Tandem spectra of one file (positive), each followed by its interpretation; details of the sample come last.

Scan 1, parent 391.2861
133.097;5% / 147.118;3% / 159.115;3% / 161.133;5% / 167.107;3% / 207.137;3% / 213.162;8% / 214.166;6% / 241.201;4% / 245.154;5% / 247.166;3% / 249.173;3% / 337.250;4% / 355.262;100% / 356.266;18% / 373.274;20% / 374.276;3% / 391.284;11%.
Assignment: Tentative: cholic acid (C24H40O5, [M+H-H2O]+), CC(CCC(=O)O)C1CCC2C3C(O)CC4CC(O)CCC4(C)C3CC(O)C12C, or a close isomer. (Lipids and lipid-like molecules > Steroids and steroid derivatives). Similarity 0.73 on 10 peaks. It comes off at 222 s.
Annotated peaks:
- 391.284: C24H39O4+ precursor
- 373.274: C24H37O3+ (loss of H2O)
- 355.262: C24H35O2+ (loss of 2 H2O)
- 337.250: C24H33O+ (loss of 3 H2O)
- 247.166: C16H23O2+
- 245.154: C16H21O2+
- 213.162: C16H21+
- 207.137: C13H19O2+
- 161.133: C12H17+
- 159.115: C12H15+
- 147.118: C11H15+

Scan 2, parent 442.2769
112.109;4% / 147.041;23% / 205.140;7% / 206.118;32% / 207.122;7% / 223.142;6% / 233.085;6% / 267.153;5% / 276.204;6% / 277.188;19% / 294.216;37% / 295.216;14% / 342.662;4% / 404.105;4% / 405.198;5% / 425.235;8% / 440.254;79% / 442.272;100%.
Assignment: No confident match or formula. It comes off at 152 s.

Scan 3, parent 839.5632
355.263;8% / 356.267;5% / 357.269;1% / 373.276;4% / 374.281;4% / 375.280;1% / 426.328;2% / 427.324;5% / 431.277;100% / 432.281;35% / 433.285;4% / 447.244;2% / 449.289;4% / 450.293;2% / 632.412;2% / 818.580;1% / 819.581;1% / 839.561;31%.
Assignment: Ion formula C48H80NaO10+; adduct and structure open. Likely class: Steroids and steroid derivatives. (p = 1.00). It comes off at 221 s.
Annotated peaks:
- 839.561: C48H80NaO10+ precursor
- 373.276: C24H37O3+
- 355.263: C24H35O2+

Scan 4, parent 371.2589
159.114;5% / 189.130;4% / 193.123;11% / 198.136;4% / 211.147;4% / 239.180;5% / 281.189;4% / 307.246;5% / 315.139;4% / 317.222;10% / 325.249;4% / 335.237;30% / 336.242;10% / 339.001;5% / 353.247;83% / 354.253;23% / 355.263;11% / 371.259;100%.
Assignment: Ion formula C24H35O3+; adduct and structure open. May be an in-source fragment. (p = 0.95). It comes off at 209 s.
Annotated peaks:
- 371.259: C24H35O3+ precursor
- 353.247: C24H33O2+ (loss of H2O)
- 335.237: C24H31O+ (loss of 2 H2O)
- 325.249: C23H33O+ (loss of CH2O2)
- 317.222: C24H29+ (loss of 3 H2O)
- 281.189: C20H25O+ (loss of C4H10O2)
- 239.180: C18H23+
- 211.147: C16H19+
- 193.123: C12H17O2+

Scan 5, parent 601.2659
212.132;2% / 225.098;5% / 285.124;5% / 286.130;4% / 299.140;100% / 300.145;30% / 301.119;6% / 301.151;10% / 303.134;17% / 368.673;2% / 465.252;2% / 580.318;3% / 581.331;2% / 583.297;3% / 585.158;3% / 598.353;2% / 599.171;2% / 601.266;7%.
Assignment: Likely formula C33H36N4O7 ([M+H]+, ion C33H37N4O7+). Likely class: Tetrapyrroles and derivatives. (p = 0.90). It comes off at 214 s.

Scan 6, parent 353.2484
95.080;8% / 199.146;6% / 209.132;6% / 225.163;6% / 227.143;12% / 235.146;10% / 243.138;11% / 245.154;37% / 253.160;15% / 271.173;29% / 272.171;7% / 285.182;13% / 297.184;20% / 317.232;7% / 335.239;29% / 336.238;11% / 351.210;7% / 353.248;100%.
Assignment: Ion formula C24H33O2+; adduct and structure open. Likely class: Steroids and steroid derivatives. May be an in-source fragment. (p = 1.00). It comes off at 209 s.
Annotated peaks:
- 353.248: C24H33O2+ precursor
- 335.239: C24H31O+ (loss of H2O)
- 297.184: C20H25O2+ (loss of C4H8)
- 285.182: C19H25O2+ (loss of C5H8)
- 253.160: C18H21O+
- 245.154: C16H21O2+
- 243.138: C16H19O2+
- 235.146: C18H19+
- 227.143: C16H19O+
- 225.163: C17H21+
- 209.132: C16H17+
- 199.146: C15H19+

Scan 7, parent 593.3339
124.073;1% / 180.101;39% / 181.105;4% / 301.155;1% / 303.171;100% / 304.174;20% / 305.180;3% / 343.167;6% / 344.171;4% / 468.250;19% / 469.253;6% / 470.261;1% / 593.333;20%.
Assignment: Likely formula C33H44N4O6 ([M+H]+, ion C33H45N4O6+). Likely class: Tetrapyrroles and derivatives. (p = 0.99). It comes off at 225 s.
Annotated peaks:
- 593.333: C33H45N4O6+ precursor
- 180.101: C10H14NO2+
Structure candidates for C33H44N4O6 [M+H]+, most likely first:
- Urobilinogen, CCC1=C(C)C(Cc2[nH]c(Cc3[nH]c(CC4NC(=O)C(C)=C4CC)c(C)c3CCC(=O)O)c(CCC(=O)O)c2C)NC1=O (0.47)
- CCC1=C(C)C(Cc2[nH]c(Cc3[nH]c(CC4NC(=O)C(CC)=C4C)c(C)c3CCC(=O)O)c(CCC(=O)O)c2C)NC1=O (0.14)
- something else (0.39)

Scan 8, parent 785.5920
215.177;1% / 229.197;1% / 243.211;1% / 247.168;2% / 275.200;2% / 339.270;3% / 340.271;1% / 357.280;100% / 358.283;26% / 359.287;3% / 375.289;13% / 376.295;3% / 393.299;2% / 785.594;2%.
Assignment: Ion formula C48H81O8+; adduct and structure open. Likely class: Steroids and steroid derivatives. (p = 1.00). It comes off at 244 s.
Annotated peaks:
- 785.594: C48H81O8+ precursor
- 375.289: C24H39O3+
- 357.280: C24H37O2+

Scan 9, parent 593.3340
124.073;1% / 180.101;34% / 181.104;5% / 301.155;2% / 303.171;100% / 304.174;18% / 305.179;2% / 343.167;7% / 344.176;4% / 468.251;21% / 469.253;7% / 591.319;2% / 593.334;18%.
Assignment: Likely formula C33H44N4O6 ([M+H]+, ion C33H45N4O6+). Likely class: Tetrapyrroles and derivatives. (p = 0.99). It comes off at 222 s.
Annotated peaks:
- 593.334: C33H45N4O6+ precursor
- 344.176: C22H22N3O+
- 180.101: C10H14NO2+
Structure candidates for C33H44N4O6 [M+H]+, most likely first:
- Urobilinogen, CCC1=C(C)C(Cc2[nH]c(Cc3[nH]c(CC4NC(=O)C(C)=C4CC)c(C)c3CCC(=O)O)c(CCC(=O)O)c2C)NC1=O (0.47)
- CCC1=C(C)C(Cc2[nH]c(Cc3[nH]c(CC4NC(=O)C(CC)=C4C)c(C)c3CCC(=O)O)c(CCC(=O)O)c2C)NC1=O (0.14)
- something else (0.39)

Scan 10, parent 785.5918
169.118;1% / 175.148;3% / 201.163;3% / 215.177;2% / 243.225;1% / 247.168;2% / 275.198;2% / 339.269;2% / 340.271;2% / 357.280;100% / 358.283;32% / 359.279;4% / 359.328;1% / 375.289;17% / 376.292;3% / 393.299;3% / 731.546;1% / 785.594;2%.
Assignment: Ion formula C48H81O8+; adduct and structure open. Likely class: Steroids and steroid derivatives. (p = 1.00). It comes off at 245 s.
Annotated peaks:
- 785.594: C48H81O8+ precursor
- 375.289: C24H39O3+
- 357.280: C24H37O2+

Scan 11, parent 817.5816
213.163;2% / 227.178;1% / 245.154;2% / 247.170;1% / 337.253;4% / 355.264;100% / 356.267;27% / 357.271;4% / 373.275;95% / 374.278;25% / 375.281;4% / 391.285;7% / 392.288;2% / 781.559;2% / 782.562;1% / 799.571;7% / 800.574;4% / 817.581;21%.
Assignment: Ion formula C48H81O10+; adduct and structure open. Likely class: Steroids and steroid derivatives. (p = 1.00). It comes off at 220 s.
Annotated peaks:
- 817.581: C48H81O10+ precursor
- 799.571: C48H79O9+ (loss of H2O)
- 391.285: C24H39O4+
- 373.275: C24H37O3+
- 355.264: C24H35O2+

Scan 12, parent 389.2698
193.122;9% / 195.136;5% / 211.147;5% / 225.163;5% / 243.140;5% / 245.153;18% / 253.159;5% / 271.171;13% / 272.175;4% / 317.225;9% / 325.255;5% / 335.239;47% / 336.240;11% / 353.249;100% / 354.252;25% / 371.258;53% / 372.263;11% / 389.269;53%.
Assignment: Ion formula C24H37O4+; adduct and structure open. Likely class: Steroids and steroid derivatives. (p = 1.00). It comes off at 208 s.
Annotated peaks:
- 389.269: C24H37O4+ precursor
- 371.258: C24H35O3+ (loss of H2O)
- 353.249: C24H33O2+ (loss of 2 H2O)
- 335.239: C24H31O+ (loss of 3 H2O)
- 317.225: C24H29+ (loss of H8O4)
- 271.171: C18H23O2+
- 245.153: C16H21O2+
- 225.163: C17H21+
- 211.147: C16H19+
- 195.136: C12H19O2+
- 193.122: C12H17O2+

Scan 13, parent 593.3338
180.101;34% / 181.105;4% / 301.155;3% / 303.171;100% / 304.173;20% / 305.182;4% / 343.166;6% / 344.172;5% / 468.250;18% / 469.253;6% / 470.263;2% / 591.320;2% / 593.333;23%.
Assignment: Likely formula C33H44N4O6 ([M+H]+, ion C33H45N4O6+). Likely class: Tetrapyrroles and derivatives. (p = 0.99). It comes off at 224 s.
Annotated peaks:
- 593.333: C33H45N4O6+ precursor
- 180.101: C10H14NO2+
Structure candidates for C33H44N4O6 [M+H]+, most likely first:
- Urobilinogen, CCC1=C(C)C(Cc2[nH]c(Cc3[nH]c(CC4NC(=O)C(C)=C4CC)c(C)c3CCC(=O)O)c(CCC(=O)O)c2C)NC1=O (0.47)
- CCC1=C(C)C(Cc2[nH]c(Cc3[nH]c(CC4NC(=O)C(CC)=C4C)c(C)c3CCC(=O)O)c(CCC(=O)O)c2C)NC1=O (0.14)
- something else (0.39)

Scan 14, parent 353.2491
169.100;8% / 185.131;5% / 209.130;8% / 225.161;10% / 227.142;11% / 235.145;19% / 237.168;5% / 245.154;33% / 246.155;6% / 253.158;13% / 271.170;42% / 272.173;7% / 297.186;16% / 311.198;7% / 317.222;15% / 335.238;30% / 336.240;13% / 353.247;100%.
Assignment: Ion formula C24H33O2+; adduct and structure open. Likely class: Steroids and steroid derivatives. May be an in-source fragment. (p = 1.00). It comes off at 208 s.
Annotated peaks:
- 353.247: C24H33O2+ precursor
- 335.238: C24H31O+ (loss of H2O)
- 317.222: C24H29+ (loss of 2 H2O)
- 311.198: C21H27O2+ (loss of C3H6)
- 297.186: C20H25O2+ (loss of C4H8)
- 271.170: C18H23O2+ (loss of C6H10)
- 253.158: C18H21O+
- 245.154: C16H21O2+
- 235.145: C18H19+
- 227.142: C16H19O+
- 225.161: C17H21+
- 209.130: C16H17+
- 185.131: C14H17+
- 169.100: C13H13+

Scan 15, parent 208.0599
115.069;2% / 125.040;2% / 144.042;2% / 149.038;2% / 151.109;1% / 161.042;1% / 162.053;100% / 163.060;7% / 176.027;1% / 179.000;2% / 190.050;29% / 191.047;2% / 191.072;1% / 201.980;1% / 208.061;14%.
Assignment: Likely formula C10H9NO4 ([M+H]+, ion C10H10NO4+). (p = 0.97). It comes off at 127 s.
Annotated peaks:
- 208.061: C10H10NO4+ precursor
- 190.050: C10H8NO3+ (loss of H2O)
- 162.053: C9H8NO2+ (loss of CH2O2)
Structure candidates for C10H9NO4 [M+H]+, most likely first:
- 2-(6-hydroxy-2-oxo-1,3-dihydroindol-3-yl)acetic acid, O=C(O)CC1C(=O)Nc2cc(O)ccc21 (0.08)
- 2-(7-hydroxy-2-oxo-1,3-dihydroindol-3-yl)acetic acid, O=C(O)CC1C(=O)Nc2c(O)cccc21 (0.07)
- 2-(5-hydroxy-2-oxo-1,3-dihydroindol-3-yl)acetic acid, O=C(O)CC1C(=O)Nc2ccc(O)cc21 (in silico) (0.05)
- something else (0.80)

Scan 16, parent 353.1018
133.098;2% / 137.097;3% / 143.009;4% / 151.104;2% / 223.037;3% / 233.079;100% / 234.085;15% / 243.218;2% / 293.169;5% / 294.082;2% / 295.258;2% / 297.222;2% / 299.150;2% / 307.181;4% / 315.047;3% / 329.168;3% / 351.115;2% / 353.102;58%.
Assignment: Likely formula C18H18O6 ([M+Na]+, ion C18H18NaO6+). (p = 0.95). It comes off at 255 s.
Annotated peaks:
- 353.102: C18H18NaO6+ precursor
- 143.009: C7H4NaO2+
Structure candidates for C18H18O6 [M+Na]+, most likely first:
- 4-(2-hydroxybenzoyl)oxybutyl 2-hydroxybenzoate, O=C(OCCCCOC(=O)c1ccccc1O)c1ccccc1O (in silico) (0.15)
- 3-(2-hydroxybenzoyl)oxybutyl 2-hydroxybenzoate, CC(CCOC(=O)c1ccccc1O)OC(=O)c1ccccc1O (0.05)
- something else (0.80)

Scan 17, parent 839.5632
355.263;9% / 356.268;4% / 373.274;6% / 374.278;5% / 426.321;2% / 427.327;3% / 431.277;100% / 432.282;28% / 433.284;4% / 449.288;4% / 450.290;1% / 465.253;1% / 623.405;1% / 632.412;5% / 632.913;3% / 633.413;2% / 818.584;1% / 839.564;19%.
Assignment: Ion formula C48H80NaO10+; adduct and structure open. Likely class: Steroids and steroid derivatives. (p = 1.00). It comes off at 220 s.
Annotated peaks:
- 839.564: C48H80NaO10+ precursor
- 373.274: C24H37O3+
- 355.263: C24H35O2+

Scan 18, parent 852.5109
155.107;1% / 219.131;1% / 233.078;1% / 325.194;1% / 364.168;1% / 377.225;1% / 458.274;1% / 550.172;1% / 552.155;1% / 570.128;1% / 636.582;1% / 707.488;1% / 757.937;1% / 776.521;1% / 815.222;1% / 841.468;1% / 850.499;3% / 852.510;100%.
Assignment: Unknown. It comes off at 181 s.

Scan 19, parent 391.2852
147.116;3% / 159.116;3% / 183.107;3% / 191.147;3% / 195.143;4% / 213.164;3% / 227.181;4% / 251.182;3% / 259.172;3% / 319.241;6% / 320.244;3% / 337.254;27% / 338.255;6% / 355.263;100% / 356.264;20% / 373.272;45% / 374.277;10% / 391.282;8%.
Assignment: Putatively 3a,7k-chenodeoxy-cholic-acid (C24H38O4, [M+H]+): CC(CCC(=O)O)C1CCC2C3C(=O)CC4CC(O)CCC4(C)C3CCC12C. Class: Lipids and lipid-like molecules > Steroids and steroid derivatives. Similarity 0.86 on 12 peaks. It comes off at 234 s.
Annotated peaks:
- 391.282: C24H39O4+ precursor
- 373.272: C24H37O3+ (loss of H2O)
- 355.263: C24H35O2+ (loss of 2 H2O)
- 337.254: C24H33O+ (loss of 3 H2O)
- 319.241: C24H31+ (loss of H8O4)
- 227.181: C17H23+
- 213.164: C16H21+
- 159.116: C12H15+

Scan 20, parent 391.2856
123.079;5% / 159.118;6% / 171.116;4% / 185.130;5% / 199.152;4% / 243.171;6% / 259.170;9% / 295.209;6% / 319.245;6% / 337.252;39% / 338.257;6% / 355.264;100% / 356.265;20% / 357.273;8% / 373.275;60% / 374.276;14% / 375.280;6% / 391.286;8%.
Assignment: Formula C24H38O4, ion [M+H]+. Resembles 3a,7k-chenodeoxy-cholic-acid (CC(CCC(=O)O)C1CCC2C3C(=O)CC4CC(O)CCC4(C)C3CCC12C) but not peak for peak; possibly an isomer. Belongs to Lipids and lipid-like molecules / Steroids and steroid derivatives. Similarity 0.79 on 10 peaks. It comes off at 233 s.
Annotated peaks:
- 391.286: C24H39O4+ precursor
- 373.275: C24H37O3+ (loss of H2O)
- 355.264: C24H35O2+ (loss of 2 H2O)
- 337.252: C24H33O+ (loss of 3 H2O)
- 259.170: C17H23O2+

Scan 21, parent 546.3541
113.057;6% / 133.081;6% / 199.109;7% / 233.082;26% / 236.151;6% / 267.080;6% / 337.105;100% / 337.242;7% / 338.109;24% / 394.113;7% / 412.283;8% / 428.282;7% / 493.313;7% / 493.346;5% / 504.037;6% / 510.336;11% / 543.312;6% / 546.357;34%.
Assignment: Not annotated. It comes off at 188 s.

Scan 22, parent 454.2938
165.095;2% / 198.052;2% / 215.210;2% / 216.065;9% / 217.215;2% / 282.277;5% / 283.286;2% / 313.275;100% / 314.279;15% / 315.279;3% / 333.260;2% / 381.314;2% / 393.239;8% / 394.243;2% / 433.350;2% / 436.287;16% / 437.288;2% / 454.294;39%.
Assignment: Lipid: LPE 16:0 (C21H44NO7P, [M+H]+). It comes off at 261 s.
Annotated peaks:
- 454.294: C21H45NO7P+ precursor
- 393.239: C19H38O6P+ (loss of C2H7NO)
- 313.275: C19H37O3+
- 282.277: C18H36NO+

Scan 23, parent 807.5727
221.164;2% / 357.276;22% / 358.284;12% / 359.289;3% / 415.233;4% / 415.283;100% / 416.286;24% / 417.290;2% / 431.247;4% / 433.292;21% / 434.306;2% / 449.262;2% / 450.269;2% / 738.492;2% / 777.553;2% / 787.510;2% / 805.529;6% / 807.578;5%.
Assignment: Ion formula C48H80NaO8+; adduct and structure open. Likely class: Steroids and steroid derivatives. (p = 1.00). It comes off at 245 s.

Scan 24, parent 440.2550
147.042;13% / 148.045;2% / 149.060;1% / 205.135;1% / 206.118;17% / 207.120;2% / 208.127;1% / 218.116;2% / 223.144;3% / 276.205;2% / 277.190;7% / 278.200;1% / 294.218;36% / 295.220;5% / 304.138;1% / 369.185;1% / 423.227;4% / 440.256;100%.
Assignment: Ion formula C25H34N3O4+; adduct and structure open. Likely class: Cinnamic acids and derivatives. (p = 1.00). It comes off at 152 s.
Annotated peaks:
- 440.256: C25H34N3O4+ precursor
- 423.227: C25H31N2O4+ (loss of NH3)
- 277.190: C16H25N2O2+
- 276.205: C16H26N3O+
- 223.144: C12H19N2O2+
- 218.116: C13H16NO2+
- 206.118: C12H16NO2+

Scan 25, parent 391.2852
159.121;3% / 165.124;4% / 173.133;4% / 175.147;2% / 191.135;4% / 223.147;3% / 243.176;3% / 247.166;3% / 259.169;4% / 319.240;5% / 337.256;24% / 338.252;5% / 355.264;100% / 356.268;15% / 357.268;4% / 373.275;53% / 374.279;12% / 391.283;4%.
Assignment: C24H38O4, seen as [M+H]+. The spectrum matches 3a,7k-chenodeoxy-cholic-acid, C(=O)(O)CCC(C)C1CCC2C3C(=O)CC4CC(O)CCC4(C)C3CCC12C (MSI level 2). (Lipids and lipid-like molecules > Steroids and steroid derivatives). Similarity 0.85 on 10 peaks. It comes off at 233 s.
Annotated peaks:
- 391.283: C24H39O4+ precursor
- 373.275: C24H37O3+ (loss of H2O)
- 355.264: C24H35O2+ (loss of 2 H2O)
- 319.240: C24H31+ (loss of H8O4)
- 259.169: C17H23O2+
- 247.166: C16H23O2+
- 173.133: C13H17+

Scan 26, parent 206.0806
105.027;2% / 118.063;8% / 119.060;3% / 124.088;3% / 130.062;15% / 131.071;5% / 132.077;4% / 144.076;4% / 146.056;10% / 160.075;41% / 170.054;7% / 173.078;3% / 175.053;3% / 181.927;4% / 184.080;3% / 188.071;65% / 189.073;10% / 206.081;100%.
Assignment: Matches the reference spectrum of Indolelactic acid. Formula C11H11NO3, ion [M+H]+, structure O=C(O)C(O)Cc1c[nH]c2ccccc12. (Indoles and derivatives). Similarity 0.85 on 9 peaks. It comes off at 156 s.
Annotated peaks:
- 206.081: C11H12NO3+ precursor
- 188.071: C11H10NO2+ (loss of H2O)
- 160.075: C10H10NO+ (loss of CH2O2)
- 118.063: C8H8N+ (piece *c1c[nH]c2ccccc12)

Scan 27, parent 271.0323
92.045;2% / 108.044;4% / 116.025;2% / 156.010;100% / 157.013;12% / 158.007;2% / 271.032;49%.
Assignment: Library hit: sulfamethizole; C9H10N4O2S2; [M+H]+; Cc1nnc(NS(=O)(=O)c2ccc(N)cc2)s1. Compound class: Benzenoids / Benzene and substituted derivatives. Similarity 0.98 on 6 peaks. It comes off at 146 s.
Annotated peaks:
- 271.032: C9H11N4O2S2+ precursor
- 158.007: C6H8NS2+
- 156.010: C6H6NO2S+ (piece *S(=O)(=O)c1ccc(N)cc1)
- 108.044: C6H6NO+

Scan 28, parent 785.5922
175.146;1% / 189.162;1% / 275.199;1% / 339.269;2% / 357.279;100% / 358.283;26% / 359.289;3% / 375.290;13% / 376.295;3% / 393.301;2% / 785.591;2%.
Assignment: Ion formula C48H81O8+; adduct and structure open. Likely class: Steroids and steroid derivatives. (p = 1.00). It comes off at 245 s.
Annotated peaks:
- 785.591: C48H81O8+ precursor
- 375.290: C24H39O3+
- 357.279: C24H37O2+

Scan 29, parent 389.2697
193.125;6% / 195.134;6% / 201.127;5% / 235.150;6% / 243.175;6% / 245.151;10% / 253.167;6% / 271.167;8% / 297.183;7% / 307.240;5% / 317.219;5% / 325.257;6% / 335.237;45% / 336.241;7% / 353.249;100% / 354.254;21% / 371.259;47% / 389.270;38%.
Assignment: Ion formula C24H37O4+; adduct and structure open. Likely class: Steroids and steroid derivatives. (p = 1.00). It comes off at 210 s.
Annotated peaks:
- 389.270: C24H37O4+ precursor
- 371.259: C24H35O3+ (loss of H2O)
- 353.249: C24H33O2+ (loss of 2 H2O)
- 335.237: C24H31O+ (loss of 3 H2O)
- 307.240: C23H31+ (loss of CH6O4)
- 271.167: C18H23O2+
- 245.151: C16H21O2+
- 243.175: C17H23O+
- 201.127: C14H17O+

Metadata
Sample origin: Homo sapiens
Mass spectrometer: maXis
Sample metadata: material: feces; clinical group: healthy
Data set: DrugMetabolism
